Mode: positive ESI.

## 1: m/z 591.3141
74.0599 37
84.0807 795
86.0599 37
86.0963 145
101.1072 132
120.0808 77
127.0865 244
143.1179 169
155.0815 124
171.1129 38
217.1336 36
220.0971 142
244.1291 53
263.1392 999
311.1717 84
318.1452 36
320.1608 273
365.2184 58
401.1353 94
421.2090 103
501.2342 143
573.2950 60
Likely formula C28H42N6O8 ([M+H]+, ion C28H43N6O8+). Class: Polypeptides. (p = 0.98). It comes off at 4.7 min.
Peaks: 84.0807: C5H10N+; 86.0963: C5H12N+; 101.1072: C5H13N2+; 120.0808: C8H10N+; 127.0865: C6H11N2O+; 143.1179: C7H15N2O+; 155.0815: C7H11N2O2+; 220.0971: C12H14NO3+; 244.1291: C10H18N3O4+; 263.1392: C14H19N2O3+; 311.1717: C14H23N4O4+; 320.1608: C16H22N3O4+; 401.1353: C20H21N2O7+; 421.2090: C20H29N4O6+; 501.2342: C25H33N4O7+ (C3H10N2O lost)

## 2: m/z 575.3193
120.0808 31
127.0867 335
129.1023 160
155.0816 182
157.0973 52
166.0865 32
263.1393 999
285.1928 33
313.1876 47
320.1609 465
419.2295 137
Likely formula C28H42N6O7 ([M+H]+, ion C28H43N6O7+). Class: Polypeptides. (p = 0.99). It comes off at 4.7 min.
Candidates for C28H42N6O7 [M+H]+, with the chance of each: CC(C)C(NC(=O)CN)C(=O)NC(C(=O)NCC(=O)N1CCCC1C(=O)NC(Cc1ccccc1)C(=O)O)C(C)C (in silico) 0.13; CC(C)C(N)C(=O)NCC(=O)NC(C(=O)NCC(=O)N1CCCC1C(=O)NC(Cc1ccccc1)C(=O)O)C(C)C (in silico) 0.04; not listed 0.83
Peaks: 127.0867: C6H11N2O+; 129.1023: C6H13N2O+; 155.0816: C7H11N2O2+; 157.0973: C7H13N2O2+; 263.1393: C14H19N2O3+; 313.1876: C14H25N4O4+; 320.1609: C16H22N3O4+; 419.2295: C21H31N4O5+

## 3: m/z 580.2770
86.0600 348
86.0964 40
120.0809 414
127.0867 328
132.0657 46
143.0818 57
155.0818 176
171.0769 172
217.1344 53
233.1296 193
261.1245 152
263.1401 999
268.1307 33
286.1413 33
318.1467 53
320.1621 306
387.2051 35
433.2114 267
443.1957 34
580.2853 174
Likely formula C30H37N5O7 ([M+H]+, ion C30H38N5O7+). Class: Carboxylic acids and derivatives. (p = 1.00). It comes off at 4.7 min.
Candidates for C30H37N5O7 [M+H]+, with the chance of each: NC(Cc1ccccc1)C(=O)N1CC(O)CC1C(=O)NCC(=O)N1CCCC1C(=O)NC(Cc1ccccc1)C(=O)O (in silico) 0.20; NC(Cc1ccccc1)C(=O)N1CCC(O)C1C(=O)NCC(=O)N1CCCC1C(=O)NC(Cc1ccccc1)C(=O)O (in silico) 0.03; not listed 0.77
Peaks: 86.0600: C4H8NO+; 120.0809: C8H10N+; 127.0867: C6H11N2O+; 132.0657: C5H10NO3+; 143.0818: C6H11N2O2+; 155.0818: C7H11N2O2+; 171.0769: C7H11N2O3+; 217.1344: C13H17N2O+; 233.1296: C13H17N2O2+; 261.1245: C14H17N2O3+; 263.1401: C14H19N2O3+; 320.1621: C18H24O5+•; 433.2114: C26H29N2O4+

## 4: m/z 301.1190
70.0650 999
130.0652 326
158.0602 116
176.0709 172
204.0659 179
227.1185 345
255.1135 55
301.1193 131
Likely formula C16H16N2O4 ([M+H]+, ion C16H17N2O4+). (p = 0.95). It comes off at 4.7 min.
Peaks: 70.0650: C4H8N+; 130.0652: C9H8N+; 158.0602: C10H8NO+; 176.0709: C10H10NO2+; 204.0659: C11H10NO3+ (C5H7NO lost); 227.1185: C14H15N2O+ (C2H2O3 lost); 255.1135: C15H15N2O2+ (CH2O2 lost); 301.1193: C16H17N2O4+ (precursor)

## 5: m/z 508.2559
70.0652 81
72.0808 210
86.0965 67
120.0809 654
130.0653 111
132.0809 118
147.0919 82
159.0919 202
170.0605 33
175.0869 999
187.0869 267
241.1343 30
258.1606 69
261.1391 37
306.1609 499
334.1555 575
Likely formula C27H33N5O5 ([M+H]+, ion C27H34N5O5+). Class: Polypeptides. (p = 1.00). It comes off at 4.7 min.
Candidates for C27H33N5O5 [M+H]+, with the chance of each: CC(C)C(NC(=O)C(Cc1c[nH]c2ccccc12)NC(=O)C(N)Cc1ccccc1)C(=O)NCC(=O)O (in silico) 0.19; not listed 0.81
Peaks: 70.0652: C4H8N+; 72.0808: C4H10N+; 86.0965: C5H12N+; 120.0809: C8H10N+; 130.0653: C9H8N+; 132.0809: C9H10N+; 147.0919: C9H11N2+; 159.0919: C10H11N2+; 175.0869: C10H11N2O+; 187.0869: C11H11N2O+; 258.1606: C15H20N3O+; 306.1609: C19H20N3O+; 334.1555: C20H20N3O2+

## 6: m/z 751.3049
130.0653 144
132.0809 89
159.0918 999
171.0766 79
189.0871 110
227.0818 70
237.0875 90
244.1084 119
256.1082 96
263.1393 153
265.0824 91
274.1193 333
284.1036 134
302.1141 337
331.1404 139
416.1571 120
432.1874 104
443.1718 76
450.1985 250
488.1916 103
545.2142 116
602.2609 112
Likely formula C35H42N8O11 ([M+H]+, ion C35H43N8O11+). Class: Polypeptides. (p = 0.99). It comes off at 4.8 min.
Peaks: 130.0653: C9H8N+; 132.0809: C9H10N+; 159.0918: C10H11N2+; 171.0766: C7H11N2O3+; 189.0871: C7H13N2O4+; 227.0818: C13H11N2O2+; 237.0875: C11H13N2O4+; 244.1084: C13H14N3O2+; 256.1082: C14H14N3O2+; 263.1393: C14H19N2O3+; 274.1193: C14H16N3O3+; 284.1036: C15H14N3O3+; 416.1571: C19H22N5O6+

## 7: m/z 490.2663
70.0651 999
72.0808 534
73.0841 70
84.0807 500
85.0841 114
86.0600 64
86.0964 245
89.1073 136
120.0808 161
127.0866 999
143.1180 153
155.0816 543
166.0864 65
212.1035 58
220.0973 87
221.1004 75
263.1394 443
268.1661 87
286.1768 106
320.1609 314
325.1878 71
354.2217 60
Likely formula C24H35N5O6 ([M+H]+, ion C24H36N5O6+). Class: Polypeptides. (p = 0.96). It comes off at 4.8 min.
Peaks: 70.0651: C4H8N+; 72.0808: C4H10N+; 84.0807: C5H10N+; 86.0600: C4H8NO+; 86.0964: C5H12N+; 89.1073: C4H13N2+; 120.0808: C8H10N+; 127.0866: C6H11N2O+; 143.1180: C7H15N2O+; 155.0816: C7H11N2O2+; 166.0864: C9H12NO2+; 212.1035: C9H14N3O3+; 220.0973: C12H14NO3+; 263.1394: C14H19N2O3+; 268.1661: C13H22N3O3+; 286.1768: C13H24N3O4+; 320.1609: C16H22N3O4+; 325.1878: C15H25N4O4+

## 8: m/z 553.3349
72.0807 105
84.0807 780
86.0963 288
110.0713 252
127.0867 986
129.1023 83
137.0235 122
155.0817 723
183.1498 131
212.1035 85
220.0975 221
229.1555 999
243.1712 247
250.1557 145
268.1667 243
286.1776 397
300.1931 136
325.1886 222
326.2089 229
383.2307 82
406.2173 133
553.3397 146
Likely formula C26H44N6O7 ([M+H]+, ion C26H45N6O7+). Class: Polypeptides. (p = 0.94). It comes off at 4.8 min.
Peaks: 72.0807: C4H10N+; 84.0807: C5H10N+; 86.0963: C5H12N+; 110.0713: C5H8N3+; 127.0867: C6H11N2O+; 129.1023: C6H13N2O+; 137.0235: C7H5O3+; 155.0817: C7H11N2O2+; 183.1498: C10H19N2O+; 212.1035: C9H14N3O3+; 220.0975: C12H14NO3+; 229.1555: C11H21N2O3+; 243.1712: C12H23N2O3+; 250.1557: C13H20N3O2+; 325.1886: C17H27NO5+•; 406.2173: C15H30N6O7+•; 553.3397: C26H45N6O7+ (precursor)

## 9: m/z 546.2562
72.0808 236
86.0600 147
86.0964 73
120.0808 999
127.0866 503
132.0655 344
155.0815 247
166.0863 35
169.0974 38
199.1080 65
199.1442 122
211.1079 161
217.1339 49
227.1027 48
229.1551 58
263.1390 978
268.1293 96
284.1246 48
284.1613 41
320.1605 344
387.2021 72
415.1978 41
Likely formula C26H35N5O8 ([M+H]+, ion C26H36N5O8+). (p = 0.99). It comes off at 4.8 min.
Peaks: 72.0808: C4H10N+; 86.0600: C4H8NO+; 86.0964: C5H12N+; 120.0808: C8H10N+; 127.0866: C6H11N2O+; 132.0655: C5H10NO3+; 155.0815: C7H11N2O2+; 199.1080: C9H15N2O3+; 199.1442: C10H19N2O2+; 211.1079: C10H15N2O3+; 217.1339: C13H17N2O+; 227.1027: C10H15N2O4+; 229.1551: C11H21N2O3+; 263.1390: C14H19N2O3+; 268.1293: C12H18N3O4+; 284.1246: C12H18N3O5+; 284.1613: C13H22N3O4+; 320.1605: C16H22N3O4+; 415.1978: C21H27N4O5+

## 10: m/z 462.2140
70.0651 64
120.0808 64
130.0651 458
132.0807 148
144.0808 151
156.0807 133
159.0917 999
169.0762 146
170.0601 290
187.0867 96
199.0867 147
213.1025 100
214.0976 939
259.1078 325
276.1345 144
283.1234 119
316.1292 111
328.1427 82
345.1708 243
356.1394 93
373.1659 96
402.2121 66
Likely formula C25H27N5O4 ([M+H]+, ion C25H28N5O4+). Class: Polypeptides. (p = 1.00). It comes off at 4.8 min.
Candidates for C25H27N5O4 [M+H]+, with the chance of each: CC(NC(=O)C(Cc1c[nH]c2ccccc12)NC(=O)C(N)Cc1c[nH]c2ccccc12)C(=O)O 0.50; not listed 0.50
Peaks: 70.0651: C4H8N+; 120.0808: C8H10N+; 130.0651: C9H8N+; 132.0807: C9H10N+; 144.0808: C10H10N+; 156.0807: C11H10N+; 159.0917: C10H11N2+; 169.0762: C11H9N2+; 170.0601: C11H8NO+; 187.0867: C11H11N2O+; 199.0867: C12H11N2O+; 213.1025: C13H13N2O+; 214.0976: C12H12N3O+; 259.1078: C14H15N2O3+; 276.1345: C14H18N3O3+; 283.1234: C20H15N2+; 316.1292: C16H18N3O4+; 345.1708: C21H21N4O+; 356.1394: C22H18N3O2+; 373.1659: C22H21N4O2+ (C3H7NO2 lost)

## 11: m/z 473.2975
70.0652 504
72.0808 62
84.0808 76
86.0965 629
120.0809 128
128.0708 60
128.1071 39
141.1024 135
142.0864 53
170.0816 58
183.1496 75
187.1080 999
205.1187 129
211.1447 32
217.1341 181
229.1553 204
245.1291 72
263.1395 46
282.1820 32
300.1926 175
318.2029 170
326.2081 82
Likely formula C22H40N4O7 ([M+H]+, ion C22H41N4O7+). Class: Carboxylic acids and derivatives. (p = 0.97). It comes off at 4.8 min.
Peaks: 70.0652: C4H8N+; 72.0808: C4H10N+; 84.0808: C5H10N+; 86.0965: C5H12N+; 120.0809: C8H10N+; 128.0708: C6H10NO2+; 141.1024: C7H13N2O+; 142.0864: C7H12NO2+; 170.0816: C8H12NO3+; 183.1496: C10H19N2O+; 187.1080: C8H15N2O3+; 205.1187: C8H17N2O4+; 217.1341: C13H17N2O+; 229.1553: C11H21N2O3+; 245.1291: C14H17N2O2+; 300.1926: C14H26N3O4+; 318.2029: C14H28N3O5+; 326.2081: C16H28N3O4+

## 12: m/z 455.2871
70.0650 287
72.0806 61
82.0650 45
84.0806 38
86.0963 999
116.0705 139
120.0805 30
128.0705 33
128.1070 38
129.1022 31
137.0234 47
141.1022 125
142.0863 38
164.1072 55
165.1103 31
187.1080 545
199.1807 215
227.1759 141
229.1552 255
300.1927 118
The ion is C22H39N4O6+. This ion alone may not settle the call. (p = 0.95). It comes off at 4.8 min.
Peaks: 70.0650: C4H8N+; 72.0806: C4H10N+; 82.0650: C5H8N+; 86.0963: C5H12N+; 116.0705: C5H10NO2+; 137.0234: C7H5O3+; 141.1022: C7H13N2O+; 164.1072: C10H14NO+; 187.1080: C8H15N2O3+; 199.1807: C11H23N2O+; 227.1759: C12H23N2O2+; 229.1552: C11H21N2O3+; 300.1927: C14H26N3O4+

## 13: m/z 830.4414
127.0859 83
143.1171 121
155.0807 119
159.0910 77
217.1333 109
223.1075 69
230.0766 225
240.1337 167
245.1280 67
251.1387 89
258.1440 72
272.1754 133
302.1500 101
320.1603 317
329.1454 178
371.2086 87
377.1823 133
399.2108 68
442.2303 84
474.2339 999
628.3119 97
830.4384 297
No confident match or formula. It comes off at 4.8 min.

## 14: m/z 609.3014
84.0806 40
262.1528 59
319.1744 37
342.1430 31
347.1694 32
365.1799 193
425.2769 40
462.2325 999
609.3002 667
Likely formula C29H42N6O7 ([M+Na]+, ion C29H42N6NaO7+). Class: Polypeptides. (p = 0.99). It comes off at 4.8 min.
Candidates for C29H42N6O7 [M+Na]+, with the chance of each: CC(C)CC(NC(=O)C1CCCN1C(=O)CN)C(=O)NCC(=O)N1CCCC1C(=O)NC(Cc1ccccc1)C(=O)O (in silico) 0.05; CCC(C)C(NC(=O)C1CCCN1C(=O)CN)C(=O)NCC(=O)N1CCCC1C(=O)NC(Cc1ccccc1)C(=O)O (in silico) 0.05; not listed 0.90
Peaks: 262.1528: C12H21N3NaO2+; 365.1799: C15H26N4NaO5+; 462.2325: C20H33N5NaO6+; 609.3002: C29H42N6NaO7+ (precursor)

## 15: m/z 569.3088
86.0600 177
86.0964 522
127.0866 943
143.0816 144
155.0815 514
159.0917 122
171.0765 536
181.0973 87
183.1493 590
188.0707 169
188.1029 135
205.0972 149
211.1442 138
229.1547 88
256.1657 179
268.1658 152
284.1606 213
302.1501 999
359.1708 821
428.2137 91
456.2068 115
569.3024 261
Likely formula C29H40N6O6 ([M+H]+, ion C29H41N6O6+). Class: Polypeptides. (p = 0.99). It comes off at 4.8 min.
Peaks: 86.0600: C4H8NO+; 86.0964: C5H12N+; 127.0866: C6H11N2O+; 143.0816: C6H11N2O2+; 155.0815: C7H11N2O2+; 159.0917: C10H11N2+; 171.0765: C7H11N2O3+; 181.0973: C9H13N2O2+; 183.1493: C10H19N2O+; 188.0707: C11H10NO2+; 188.1029: C7H14N3O3+; 205.0972: C11H13N2O2+; 211.1442: C11H19N2O2+; 229.1547: C11H21N2O3+; 256.1657: C12H22N3O3+; 268.1658: C13H22N3O3+; 284.1606: C13H22N3O4+; 302.1501: C16H20N3O3+; 359.1708: C18H23N4O4+; 569.3024: C29H41N6O6+ (precursor)

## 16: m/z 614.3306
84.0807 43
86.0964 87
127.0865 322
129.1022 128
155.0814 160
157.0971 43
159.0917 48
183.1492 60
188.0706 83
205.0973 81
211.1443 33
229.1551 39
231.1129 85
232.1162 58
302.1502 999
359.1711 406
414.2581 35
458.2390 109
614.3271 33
Likely formula C30H43N7O7 ([M+H]+, ion C30H44N7O7+). Class: Polypeptides. (p = 0.98). It comes off at 4.8 min.
Peaks: 84.0807: C5H10N+; 86.0964: C5H12N+; 127.0865: C6H11N2O+; 129.1022: C6H13N2O+; 155.0814: C7H11N2O2+; 157.0971: C7H13N2O2+; 159.0917: C10H11N2+; 183.1492: C10H19N2O+; 188.0706: C11H10NO2+; 205.0973: C11H13N2O2+; 231.1129: C13H15N2O2+; 302.1502: C16H20N3O3+; 359.1711: C18H23N4O4+; 458.2390: C23H32N5O5+; 614.3271: C30H44N7O7+ (precursor)

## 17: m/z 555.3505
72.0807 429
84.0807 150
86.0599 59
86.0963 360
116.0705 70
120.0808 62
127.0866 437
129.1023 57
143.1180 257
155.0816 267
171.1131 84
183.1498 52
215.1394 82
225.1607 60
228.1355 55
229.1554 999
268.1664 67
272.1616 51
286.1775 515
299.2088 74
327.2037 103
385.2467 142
Likely formula C26H46N6O7 ([M+H]+, ion C26H47N6O7+). (p = 0.99). It comes off at 4.8 min.
Peaks: 72.0807: C4H10N+; 84.0807: C5H10N+; 86.0599: C4H8NO+; 86.0963: C5H12N+; 116.0705: C5H10NO2+; 120.0808: C8H10N+; 127.0866: C6H11N2O+; 129.1023: C6H13N2O+; 143.1180: C7H15N2O+; 155.0816: C7H11N2O2+; 171.1131: C8H15N2O2+; 183.1498: C10H19N2O+; 215.1394: C10H19N2O3+; 225.1607: C12H21N2O2+; 229.1554: C11H21N2O3+; 268.1664: C13H22N3O3+; 299.2088: C14H27N4O3+; 327.2037: C15H27N4O4+; 385.2467: C20H35NO6+•

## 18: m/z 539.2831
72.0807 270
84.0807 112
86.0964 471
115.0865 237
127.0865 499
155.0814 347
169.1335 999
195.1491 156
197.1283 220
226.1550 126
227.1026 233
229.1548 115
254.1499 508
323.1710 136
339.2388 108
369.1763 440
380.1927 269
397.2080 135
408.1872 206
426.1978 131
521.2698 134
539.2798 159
Likely formula C24H38N6O8 ([M+H]+, ion C24H39N6O8+). Class: Carboxylic acids and derivatives. (p = 0.99). It comes off at 4.9 min.
Peaks: 72.0807: C4H10N+; 84.0807: C5H10N+; 86.0964: C5H12N+; 115.0865: C5H11N2O+; 127.0865: C6H11N2O+; 155.0814: C7H11N2O2+; 169.1335: C9H17N2O+; 195.1491: C11H19N2O+; 197.1283: C10H17N2O2+; 226.1550: C11H20N3O2+; 227.1026: C10H15N2O4+; 229.1548: C11H21N2O3+; 254.1499: C12H20N3O3+; 369.1763: C16H25N4O6+; 380.1927: C17H26N5O5+; 397.2080: C18H29N4O6+; 408.1872: C18H26N5O6+; 426.1978: C18H28N5O7+; 539.2798: C24H39N6O8+ (precursor)

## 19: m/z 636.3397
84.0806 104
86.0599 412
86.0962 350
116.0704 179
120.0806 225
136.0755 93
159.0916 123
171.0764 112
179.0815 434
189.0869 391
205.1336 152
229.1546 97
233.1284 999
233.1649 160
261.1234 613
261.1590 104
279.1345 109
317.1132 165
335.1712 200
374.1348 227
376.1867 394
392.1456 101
Likely formula C34H45N5O7 ([M+H]+, ion C34H46N5O7+). Class: Polypeptides. (p = 0.99). It comes off at 4.9 min.
Peaks: 84.0806: C5H10N+; 86.0599: C4H8NO+; 86.0962: C5H12N+; 116.0704: C5H10NO2+; 120.0806: C8H10N+; 136.0755: C8H10NO+; 159.0916: C10H11N2+; 171.0764: C7H11N2O3+; 179.0815: C9H11N2O2+; 189.0869: C7H13N2O4+; 205.1336: C12H17N2O+; 229.1546: C11H21N2O3+; 233.1284: C13H17N2O2+; 233.1649: C14H21N2O+; 261.1234: C14H17N2O3+; 279.1345: C14H19N2O4+; 317.1132: C16H17N2O5+; 335.1712: C16H23N4O4+; 374.1348: C18H20N3O6+; 376.1867: C19H26N3O5+; 392.1456: C18H22N3O7+

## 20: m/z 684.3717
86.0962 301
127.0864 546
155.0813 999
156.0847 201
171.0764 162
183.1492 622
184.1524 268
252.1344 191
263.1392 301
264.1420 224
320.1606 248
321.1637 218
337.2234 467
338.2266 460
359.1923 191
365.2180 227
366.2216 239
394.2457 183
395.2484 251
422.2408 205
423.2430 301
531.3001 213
Likely formula C34H49N7O8 ([M+H]+, ion C34H50N7O8+). Class: Polypeptides. (p = 0.91). It comes off at 4.9 min.
Candidates for C34H49N7O8 [M+H]+, with the chance of each: CC(C)CC(NC(=O)C1CCCN1C(=O)CNC(=O)C1CCCN1)C(=O)NCC(=O)N1CCCC1C(=O)NC(Cc1ccccc1)C(=O)O (in silico) 0.06; CCC(C)C(NC(=O)C1CCCN1C(=O)CNC(=O)C1CCCN1)C(=O)NCC(=O)N1CCCC1C(=O)NC(Cc1ccccc1)C(=O)O (in silico) 0.06; not listed 0.88
Peaks: 86.0962: C5H12N+; 127.0864: C6H11N2O+; 155.0813: C7H11N2O2+; 171.0764: C7H11N2O3+; 183.1492: C10H19N2O+; 252.1344: C12H18N3O3+; 263.1392: C14H19N2O3+; 264.1420: C7H18N7O4+; 320.1606: C16H22N3O4+; 321.1637: C25H21+; 359.1923: C15H27N4O6+; 366.2216: C27H28N+; 394.2457: C19H32N5O4+; 395.2484: C28H31N2+; 422.2408: C20H32N5O5+

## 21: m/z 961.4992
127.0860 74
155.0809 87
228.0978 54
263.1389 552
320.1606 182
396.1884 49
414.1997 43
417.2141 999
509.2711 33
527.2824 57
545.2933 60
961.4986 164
Unknown. It comes off at 4.9 min.

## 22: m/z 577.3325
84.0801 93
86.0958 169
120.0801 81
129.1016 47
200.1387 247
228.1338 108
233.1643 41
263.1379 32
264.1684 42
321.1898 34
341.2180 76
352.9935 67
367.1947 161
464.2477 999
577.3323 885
Likely formula C26H46N6O7 ([M+Na]+, ion C26H46N6NaO7+). This ion alone may not settle the call. (p = 0.93). It comes off at 4.9 min.
Peaks: 84.0801: C5H10N+; 86.0958: C5H12N+; 120.0801: C8H10N+; 129.1016: C6H13N2O+; 200.1387: C9H18N3O2+; 228.1338: C10H18N3O3+; 233.1643: C14H21N2O+; 264.1684: C12H23N3NaO2+; 341.2180: C16H29N4O4+; 464.2477: C20H35N5NaO6+; 577.3323: C26H46N6NaO7+ (precursor)

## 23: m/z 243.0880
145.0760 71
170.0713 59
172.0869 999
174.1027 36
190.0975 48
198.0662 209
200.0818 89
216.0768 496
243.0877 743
[M+H]+ of lumichrome (C12H10N4O2); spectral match. c12cc(C)c(C)cc1nc1nc(O)nc(O)c1n2. Class: Pteridines and derivatives. It comes off at 4.9 min.
Peaks: 145.0760: C9H9N2+ (C3H2N2O2 lost); 170.0713: C10H8N3+ (C2H3NO2 lost); 172.0869: C10H10N3+ (C2HNO2 lost); 198.0662: C11H8N3O+ (CH3NO lost); 200.0818: C11H10N3O+ (HNCO lost); 216.0768: C11H10N3O2+ (HCN lost); 243.0877: C12H11N4O2+ (precursor)

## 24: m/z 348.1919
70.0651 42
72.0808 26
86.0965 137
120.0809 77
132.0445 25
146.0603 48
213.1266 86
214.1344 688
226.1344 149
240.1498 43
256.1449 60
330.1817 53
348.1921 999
Ion formula probably C18H26N3O4+. This ion alone may not settle the call. (p = 0.56). It comes off at 4.9 min.
Peaks: 70.0651: C4H8N+; 86.0965: C5H12N+; 120.0809: C8H10N+; 146.0603: C9H8NO+; 214.1344: C13H16N3+; 226.1344: C14H16N3+; 240.1498: C15H18N3+; 256.1449: C15H18N3O+ (C3H8O3 lost); 330.1817: C18H24N3O3+ (H2O lost); 348.1921: C18H26N3O4+ (precursor)

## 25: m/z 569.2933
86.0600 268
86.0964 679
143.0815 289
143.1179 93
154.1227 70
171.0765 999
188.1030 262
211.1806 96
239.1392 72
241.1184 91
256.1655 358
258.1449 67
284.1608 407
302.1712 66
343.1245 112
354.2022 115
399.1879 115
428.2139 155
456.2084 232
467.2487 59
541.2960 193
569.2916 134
Likely formula C25H40N6O9 ([M+H]+, ion C25H41N6O9+). (p = 0.99). It comes off at 4.9 min.
Peaks: 86.0600: C4H8NO+; 86.0964: C5H12N+; 143.0815: C6H11N2O2+; 143.1179: C7H15N2O+; 154.1227: C9H16NO+; 171.0765: C7H11N2O3+; 188.1030: C7H14N3O3+; 211.1806: C12H23N2O+; 239.1392: C12H19N2O3+; 241.1184: C11H17N2O4+; 256.1655: C12H22N3O3+; 258.1449: C11H20N3O4+; 284.1608: C13H22N3O4+; 302.1712: C13H24N3O5+; 343.1245: C13H19N4O7+; 354.2022: C17H28N3O5+; 399.1879: C17H27N4O7+; 428.2139: C18H30N5O7+; 456.2084: C19H30N5O8+; 467.2487: C22H35N4O7+; 569.2916: C25H41N6O9+ (precursor)

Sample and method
Source: Burkholderia
Instrument: Orbitrap ID-X
Preparation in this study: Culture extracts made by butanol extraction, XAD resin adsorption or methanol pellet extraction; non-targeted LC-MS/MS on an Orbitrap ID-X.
Run details: medium: 2S4G; method: Orbitrap ID-X LC-MS/MS; extract: butanol
Title: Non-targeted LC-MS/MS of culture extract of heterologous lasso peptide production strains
